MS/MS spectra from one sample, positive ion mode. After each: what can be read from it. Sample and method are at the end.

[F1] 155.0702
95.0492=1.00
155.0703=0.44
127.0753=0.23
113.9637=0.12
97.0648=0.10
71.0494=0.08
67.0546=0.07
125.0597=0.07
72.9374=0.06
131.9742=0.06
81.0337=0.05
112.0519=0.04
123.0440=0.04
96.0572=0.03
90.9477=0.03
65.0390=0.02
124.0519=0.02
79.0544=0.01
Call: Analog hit: 3,4-Dimethoxy-5-hydroxybenzaldehyde | COc1cc(C=O)cc(O)c1OC | [M+H]+ | delta -27.9949 | -CO. (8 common, 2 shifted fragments) So [M+H]+ of C8H10O3. Treat the relationship as a lead only. RT = 313 s.
Assigned peaks: 155.0703: precursor; 127.0753: C7H11O2+; 123.0440: C7H7O2+; 95.0492: C6H7O+; 67.0546: C5H7+; 65.0390: C5H5+

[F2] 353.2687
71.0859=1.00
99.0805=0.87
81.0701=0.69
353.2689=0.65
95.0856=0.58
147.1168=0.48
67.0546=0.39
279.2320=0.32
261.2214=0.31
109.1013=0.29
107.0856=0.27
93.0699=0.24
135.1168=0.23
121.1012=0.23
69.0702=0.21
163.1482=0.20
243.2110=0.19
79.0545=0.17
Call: Composition C21H37O4+; not identified further. Estimated probability 1.00. RT = 314 s.
Assigned peaks: 353.2689: precursor; 279.2320: C18H31O2+; 261.2214: C18H29O+; 243.2110: C18H27+; 163.1482: C12H19+; 147.1168: C11H15+; 135.1168: C10H15+; 121.1012: C9H13+; 109.1013: C8H13+; 107.0856: C8H11+; 99.0805: C6H11O+; 95.0856: C7H11+; 93.0699: C7H9+; 81.0701: C6H9+; 79.0545: C6H7+; 71.0859: C5H11+; 69.0702: C5H9+; 67.0546: C5H7+

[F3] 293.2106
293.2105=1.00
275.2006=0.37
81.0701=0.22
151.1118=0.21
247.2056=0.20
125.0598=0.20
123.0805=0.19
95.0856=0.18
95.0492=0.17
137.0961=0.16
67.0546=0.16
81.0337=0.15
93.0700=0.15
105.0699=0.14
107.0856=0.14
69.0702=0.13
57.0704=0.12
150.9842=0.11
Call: Composition C18H29O3+; not identified further. Estimated probability 0.99. RT = 317 s.
Assigned peaks: 293.2105: precursor; 275.2006: C18H27O2+; 247.2056: C17H27O+; 151.1118: C10H15O+; 137.0961: C9H13O+; 125.0598: C7H9O2+; 123.0805: C8H11O+; 107.0856: C8H11+; 105.0699: C8H9+; 95.0856: C7H11+; 95.0492: C6H7O+; 93.0700: C7H9+; 81.0701: C6H9+; 81.0337: C5H5O+; 69.0702: C5H9+; 67.0546: C5H7+; 57.0704: C4H9+

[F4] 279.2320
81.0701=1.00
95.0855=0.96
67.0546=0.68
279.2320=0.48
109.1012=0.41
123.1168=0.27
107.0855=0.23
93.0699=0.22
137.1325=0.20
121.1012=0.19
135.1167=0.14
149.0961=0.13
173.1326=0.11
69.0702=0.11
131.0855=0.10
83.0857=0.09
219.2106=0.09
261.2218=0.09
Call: Composition C18H31O2+; not identified further. Likely class: Fatty Acyls. Estimated probability 1.00. RT = 322 s.
Assigned peaks: 279.2320: precursor; 261.2218: C18H29O+; 219.2106: C16H27+; 149.0961: C10H13O+; 137.1325: C10H17+; 135.1167: C10H15+; 131.0855: C10H11+; 123.1168: C9H15+; 121.1012: C9H13+; 109.1012: C8H13+; 107.0855: C8H11+; 95.0855: C7H11+; 93.0699: C7H9+; 83.0857: C6H11+; 81.0701: C6H9+; 69.0702: C5H9+; 67.0546: C5H7+

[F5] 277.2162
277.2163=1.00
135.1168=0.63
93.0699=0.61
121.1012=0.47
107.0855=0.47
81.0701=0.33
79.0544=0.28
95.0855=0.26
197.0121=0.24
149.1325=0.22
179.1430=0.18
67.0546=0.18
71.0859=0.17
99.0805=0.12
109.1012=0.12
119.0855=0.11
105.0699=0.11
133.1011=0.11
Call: Composition C18H29O2+; not identified further. Estimated probability 1.00. RT = 324 s.
Assigned peaks: 277.2163: precursor; 179.1430: C12H19O+; 149.1325: C11H17+; 135.1168: C10H15+; 133.1011: C10H13+; 121.1012: C9H13+; 119.0855: C9H11+; 109.1012: C8H13+; 107.0855: C8H11+; 105.0699: C8H9+; 99.0805: C6H11O+; 95.0855: C7H11+; 93.0699: C7H9+; 81.0701: C6H9+; 79.0544: C6H7+; 71.0859: C5H11+; 67.0546: C5H7+

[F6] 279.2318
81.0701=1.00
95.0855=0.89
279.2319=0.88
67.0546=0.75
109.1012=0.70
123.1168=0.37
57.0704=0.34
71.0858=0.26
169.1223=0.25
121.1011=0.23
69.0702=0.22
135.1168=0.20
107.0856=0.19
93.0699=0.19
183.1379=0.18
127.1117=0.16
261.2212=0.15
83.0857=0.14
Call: Composition C18H31O2+; not identified further. Likely class: Fatty Acyls. Estimated probability 1.00. RT = 339 s.
Assigned peaks: 279.2319: precursor; 261.2212: C18H29O+; 183.1379: C11H19O2+; 169.1223: C10H17O2+; 135.1168: C10H15+; 127.1117: C8H15O+; 123.1168: C9H15+; 121.1011: C9H13+; 109.1012: C8H13+; 107.0856: C8H11+; 95.0855: C7H11+; 93.0699: C7H9+; 83.0857: C6H11+; 81.0701: C6H9+; 71.0858: C5H11+; 69.0702: C5H9+; 67.0546: C5H7+; 57.0704: C4H9+

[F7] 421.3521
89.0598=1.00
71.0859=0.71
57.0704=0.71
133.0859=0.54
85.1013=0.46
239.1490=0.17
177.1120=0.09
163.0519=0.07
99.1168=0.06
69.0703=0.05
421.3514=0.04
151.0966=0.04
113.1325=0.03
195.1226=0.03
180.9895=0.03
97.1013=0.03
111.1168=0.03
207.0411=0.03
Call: Likely formula C23H48O6 ([M+H]+, ion C23H49O6+). Likely class: Organooxygen compounds. Estimated probability 0.97. RT = 347 s.
Candidates for C23H48O6 [M+H]+, with the chance of each: 2-[2-[2-[2-(2-tridecoxyethoxy)ethoxy]ethoxy]ethoxy]ethanol, CCCCCCCCCCCCCOCCOCCOCCOCCOCCO: 48%; none of these: 52%
Assigned peaks: 421.3514: precursor; 239.1490: C10H23O6+; 151.0966: C6H15O4+; 99.1168: C7H15+; 85.1013: C6H13+; 71.0859: C5H11+; 69.0703: C5H9+; 57.0704: C4H9+

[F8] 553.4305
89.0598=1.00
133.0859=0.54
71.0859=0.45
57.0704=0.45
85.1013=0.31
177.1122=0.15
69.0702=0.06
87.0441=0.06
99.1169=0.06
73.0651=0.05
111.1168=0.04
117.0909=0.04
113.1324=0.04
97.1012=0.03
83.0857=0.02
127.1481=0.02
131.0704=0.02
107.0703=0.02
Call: Composition C29H61O9+; not identified further. Likely class: Organooxygen compounds. Estimated probability 0.99. RT = 347 s.
Assigned peaks: 177.1122: C8H17O4+; 133.0859: C6H13O3+; 117.0909: C6H13O2+; 111.1168: C8H15+; 99.1169: C7H15+; 89.0598: C4H9O2+; 87.0441: C4H7O2+; 85.1013: C6H13+; 73.0651: C4H9O+; 71.0859: C5H11+; 69.0702: C5H9+; 57.0704: C4H9+

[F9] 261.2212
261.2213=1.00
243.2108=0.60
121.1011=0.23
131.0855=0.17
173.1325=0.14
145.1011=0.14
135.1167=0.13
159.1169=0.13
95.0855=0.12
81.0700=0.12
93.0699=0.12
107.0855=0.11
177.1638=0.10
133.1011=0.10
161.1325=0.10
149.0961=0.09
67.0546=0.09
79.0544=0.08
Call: Composition C18H29O+; not identified further. Likely class: Fatty Acyls. Estimated probability 1.00. RT = 348 s.
Assigned peaks: 261.2213: precursor; 243.2108: C18H27+; 177.1638: C13H21+; 173.1325: C13H17+; 161.1325: C12H17+; 159.1169: C12H15+; 149.0961: C10H13O+; 145.1011: C11H13+; 135.1167: C10H15+; 133.1011: C10H13+; 131.0855: C10H11+; 121.1011: C9H13+; 107.0855: C8H11+; 95.0855: C7H11+; 93.0699: C7H9+; 81.0700: C6H9+; 79.0544: C6H7+; 67.0546: C5H7+

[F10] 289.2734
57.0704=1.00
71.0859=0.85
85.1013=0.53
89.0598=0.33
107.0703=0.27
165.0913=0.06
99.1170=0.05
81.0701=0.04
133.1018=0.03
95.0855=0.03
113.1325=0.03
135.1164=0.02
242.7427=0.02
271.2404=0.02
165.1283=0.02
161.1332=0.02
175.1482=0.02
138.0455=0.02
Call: Likely formula C17H36O3 ([M+H]+, ion C17H37O3+). Likely class: Organooxygen compounds. Estimated probability 0.98. RT = 353 s.
Candidates for C17H36O3 [M+H]+, with the chance of each: 2-(2-tridecoxyethoxy)ethanol, CCCCCCCCCCCCCOCCOCCO: 27%; none of these: 73%
Assigned peaks: 107.0703: C4H11O3+; 99.1170: C7H15+; 85.1013: C6H13+; 71.0859: C5H11+; 57.0704: C4H9+

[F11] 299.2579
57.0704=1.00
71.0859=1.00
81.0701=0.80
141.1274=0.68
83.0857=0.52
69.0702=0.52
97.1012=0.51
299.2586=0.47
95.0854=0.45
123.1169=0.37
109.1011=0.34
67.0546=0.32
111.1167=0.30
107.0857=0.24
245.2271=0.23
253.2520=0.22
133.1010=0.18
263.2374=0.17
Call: Composition C18H35O3+; not identified further. Likely class: Fatty Acyls. Estimated probability 1.00. RT = 354 s.
Assigned peaks: 299.2586: precursor; 263.2374: C18H31O+; 253.2520: C17H33O+; 245.2271: C18H29+; 141.1274: C9H17O+; 133.1010: C10H13+; 123.1169: C9H15+; 111.1167: C8H15+; 109.1011: C8H13+; 107.0857: C8H11+; 97.1012: C7H13+; 95.0854: C7H11+; 83.0857: C6H11+; 81.0701: C6H9+; 71.0859: C5H11+; 69.0702: C5H9+; 67.0546: C5H7+; 57.0704: C4H9+

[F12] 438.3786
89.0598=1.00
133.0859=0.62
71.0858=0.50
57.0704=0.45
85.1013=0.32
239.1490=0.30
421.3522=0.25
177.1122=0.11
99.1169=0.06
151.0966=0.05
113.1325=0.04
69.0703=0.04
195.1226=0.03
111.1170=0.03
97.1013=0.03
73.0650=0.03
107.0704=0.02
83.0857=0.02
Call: Likely formula C23H48O6 ([M+NH4]+, ion C23H52NO6+). Likely class: Organooxygen compounds. Estimated probability 0.99. RT = 354 s.
Candidates for C23H48O6 [M+NH4]+, with the chance of each: 2-[2-[2-[2-(2-tridecoxyethoxy)ethoxy]ethoxy]ethoxy]ethanol, CCCCCCCCCCCCCOCCOCCOCCOCCOCCO: 30%; none of these: 70%
Assigned peaks: 421.3522: C23H49O6+; 239.1490: C10H23O6+; 151.0966: C6H15O4+; 99.1169: C7H15+; 85.1013: C6H13+; 71.0858: C5H11+; 57.0704: C4H9+

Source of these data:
Sample origin: Homo sapiens
Instrument: Q Exactive
This injection: method: C18 reverse phase, positive ESI, Q Exactive; time: day 9; clinical group: Staphylococcus aureus device infection; treatment: bacteriophage therapy with antibiotics; extract: ethanol-water (9:1); material: feces swab
Title: Bacteriophage
MassIVE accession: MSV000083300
